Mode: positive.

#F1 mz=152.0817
above 50% of base peak at m/z 110.0713 [C5H8N3+ loss of C2H2O],152.0813 [precursor].
15-50% at m/z 83.0604 [C4H7N2+ loss of C3H3NO],109.0759 [C6H9N2+ loss of HNCO],111.0552 [C5H7N2O+ loss of C2H3N],124.0870 [C6H10N3+ loss of CO],135.0551 [C7H7N2O+ loss of NH3].
4-15% at m/z 68.0498 [C4H6N+ loss of C3H4N2O],82.0650 [C5H8N+ loss of C2H2N2O],84.0442 [C4H6NO+ loss of C3H4N2],111.0664,112.0630,123.0913,134.0708 [C7H8N3+ loss of H2O].
Call: Ion formula C7H10N3O+; adduct and structure open. Confidence 1.00. RT = 11.7 min

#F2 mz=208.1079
above 50% of base peak at m/z 149.0708 [C8H9N2O+ loss of C2H5NO],150.0659 [C7H8N3O+ loss of C3H6O],166.0969 [C8H12N3O+ loss of C2H2O],190.0971 [C10H12N3O+ loss of H2O],208.1066 [precursor].
15-50% at m/z 84.0444 [C4H6NO+ loss of C6H8N2O],117.9595,124.0868 [C6H10N3+ loss of C4H4O2],125.0708 [C6H9N2O+ loss of C4H5NO],148.0867 [C8H10N3+ loss of C2H4O2],149.1072 [C9H13N2+ loss of CHNO2],165.1136,167.0806 [C8H11N2O2+ loss of C2H3N],167.0927.
Call: Best ion formula, uncertain: C10H14N3O2+. Confidence 0.52. RT = 11.8 min.
Candidates for C10H13N3O2 [M+H]+, with the chance of each: N-(3-acetamido-5-aminophenyl)acetamide, CC(=O)Nc1cc(N)cc(NC(C)=O)c1 0.10; N-(3-acetamido-4-aminophenyl)acetamide, CC(=O)Nc1ccc(N)c(NC(C)=O)c1 0.05; N-(4-acetamido-3-aminophenyl)acetamide, CC(=O)Nc1ccc(NC(C)=O)c(N)c1 0.03; not listed 0.82

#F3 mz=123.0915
above 50% of base peak at m/z 123.0916 [precursor].
below 4% at m/z 72.9374,82.0652 [C5H8N+ loss of C2H3N],83.0604 [C4H7N2+ loss of C3H4],95.0603 [C5H7N2+ loss of C2H4],107.0604 [C6H7N2+ loss of CH4],107.0727 [C7H9N+•].
Call: Ion formula C7H11N2+; adduct and structure open. Confidence 1.00. RT = 11.8 min

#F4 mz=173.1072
above 50% of base peak at m/z 173.1068 [precursor].
below 4% at m/z 117.0568 [C8H7N+•],131.0813,132.0808 [C9H10N+ loss of C2H3N],133.0757 [C8H9N2+ loss of C3H4],149.0710.
Call: Ion formula C11H13N2+; adduct and structure open. Confidence 0.97. RT = 11.8 min

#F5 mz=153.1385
above 50% of base peak at m/z 153.1385 [precursor].
4-15% at m/z 71.0606 [C3H7N2+ loss of C6H10],111.0917 [C6H11N2+ loss of C3H6].
below 4% at m/z 70.0654 [C4H8N+ loss of C5H9N],83.0605 [C4H7N2+ loss of C5H10],94.0651 [C6H8N+ loss of C3H9N],95.0603 [C5H7N2+ loss of C4H10],110.0839,111.0667,112.0758,112.0870,124.0871,135.0914,136.0867.
Call: Ion formula C9H17N2+; adduct and structure open. Confidence 0.98. RT = 11.8 min

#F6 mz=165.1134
above 50% of base peak at m/z 83.0604 [C4H7N2+ loss of C4H6N2],148.0867 [C8H10N3+ loss of NH3],165.1134 [precursor].
15-50% at m/z 124.0868 [C6H10N3+ loss of C2H3N].
4-15% at m/z 66.0341 [C4H4N+ loss of C4H9N3],107.0603 [C6H7N2+ loss of C2H6N2],123.0915 [C7H11N2+ loss of CH2N2],125.0821 [C5H9N4+ loss of C3H4],142.9667,147.0916.
below 4% at m/z 84.0637,125.0711,149.0821 [C7H9N4+ loss of CH4],149.0909.
Call: Ion formula C8H13N4+; adduct and structure open. Confidence 1.00. RT = 11.8 min

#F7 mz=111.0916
above 50% of base peak at m/z 111.0915 [precursor].
15-50% at m/z 70.0654 [C4H8N+ loss of C2H3N].
below 4% at m/z 69.0450 [C3H5N2+ loss of C3H6],83.0604 [C4H7N2+ loss of C2H4],93.0446,94.0650.
Call: Ion formula C6H11N2+; adduct and structure open. Confidence 1.00. RT = 11.8 min

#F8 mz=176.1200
above 50% of base peak at m/z 176.1181 [precursor].
4-15% at m/z 135.0916 [C8H11N2+ loss of C2H3N],136.0867 [C7H10N3+ loss of C3H4].
below 4% at m/z 95.0602 [C5H7N2+ loss of C5H7N],134.0714 [C7H8N3+ loss of C3H6],134.0961 [C9H12N+ loss of CH2N2],136.0991 [C8H12N2+•],137.0948 [C7H11N3+•],148.0866 [C8H10N3+ loss of C2H4],154.0974,158.0711,159.0914 [C10H11N2+ loss of NH3],160.0868 [C9H10N3+ loss of CH4],161.0944 [C9H11N3+•].
Call: Ion formula C10H14N3+; adduct and structure open. Confidence 0.92. RT = 11.8 min

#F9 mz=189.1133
above 50% of base peak at m/z 189.1130 [precursor].
15-50% at m/z 148.0867 [C8H10N3+ loss of C2H3N],172.0868 [C10H10N3+ loss of NH3].
4-15% at m/z 107.0603 [C6H7N2+ loss of C4H6N2],147.0913 [C9H11N2+ loss of CH2N2],149.0819 [C7H9N4+ loss of C3H4],173.0810.
below 4% at m/z 108.0554 [C5H6N3+ loss of C5H7N],148.1118,149.0706,149.1070 [C9H13N2+ loss of CN2],171.0914,173.1070,174.1145.
Call: Ion formula C10H13N4+; adduct and structure open. Confidence 1.00. RT = 11.8 min

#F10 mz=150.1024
above 50% of base peak at m/z 150.1024 [precursor].
15-50% at m/z 109.0760 [C6H9N2+ loss of C2H3N].
4-15% at m/z 69.0450 [C3H5N2+ loss of C5H7N],110.0601,110.0840,123.0916 [C7H11N2+ loss of HCN],133.0759 [C8H9N2+ loss of NH3],134.0709 [C7H8N3+ loss of CH4].
below 4% at m/z 68.0498 [C4H6N+ loss of C4H6N2],83.0604 [C4H7N2+ loss of C4H5N],107.0606 [C6H7N2+ loss of C2H5N],108.0807 [C7H10N+ loss of CH2N2],121.0885,135.1040.
Call: Ion formula C8H12N3+; adduct and structure open. Confidence 1.00. RT = 11.8 min

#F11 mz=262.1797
above 50% of base peak at m/z 262.1796 [precursor].
15-50% at m/z 58.0656 [C3H8N+].
4-15% at m/z 57.0702 [C4H9+],189.0906 [C12H13O2+ loss of C4H11N],245.1536 [C16H21O2+ loss of NH3].
below 4% at m/z 90.9765,164.1061 [C10H14NO+ loss of C6H10O],203.0919,205.1229 [C13H17O2+ loss of C3H7N],206.1170 [C12H16NO2+ loss of C4H8],220.1680.
Call: Ion formula C16H24NO2+; adduct and structure open. Confidence 1.00. RT = 11.8 min

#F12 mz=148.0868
above 50% of base peak at m/z 148.0868 [precursor].
4-15% at m/z 66.0341 [C4H4N+ loss of C4H6N2],107.0603 [C6H7N2+ loss of C2H3N],123.9643,124.9679.
below 4% at m/z 64.9275,67.0293 [C3H3N2+ loss of C5H7N],80.0495 [C5H6N+ loss of C3H4N2],108.0806 [C7H10N+ loss of CN2],121.0760 [C7H9N2+ loss of HCN],124.0756,125.0709,132.0805.
Call: Ion formula C8H10N3+; adduct and structure open. Confidence 1.00. RT = 11.8 min

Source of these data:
Organism: Rattus norvegicus
Instrument: Q Exactive
Sample metadata: material: cecum; extract: 50% MeOH; setting: site MI; method: C18 reverse phase, positive mode, Q Exactive
Dataset: CMI - SEED - Cecum Metabolomics
Keywords: rat, cecum, SEED, CMI
MassIVE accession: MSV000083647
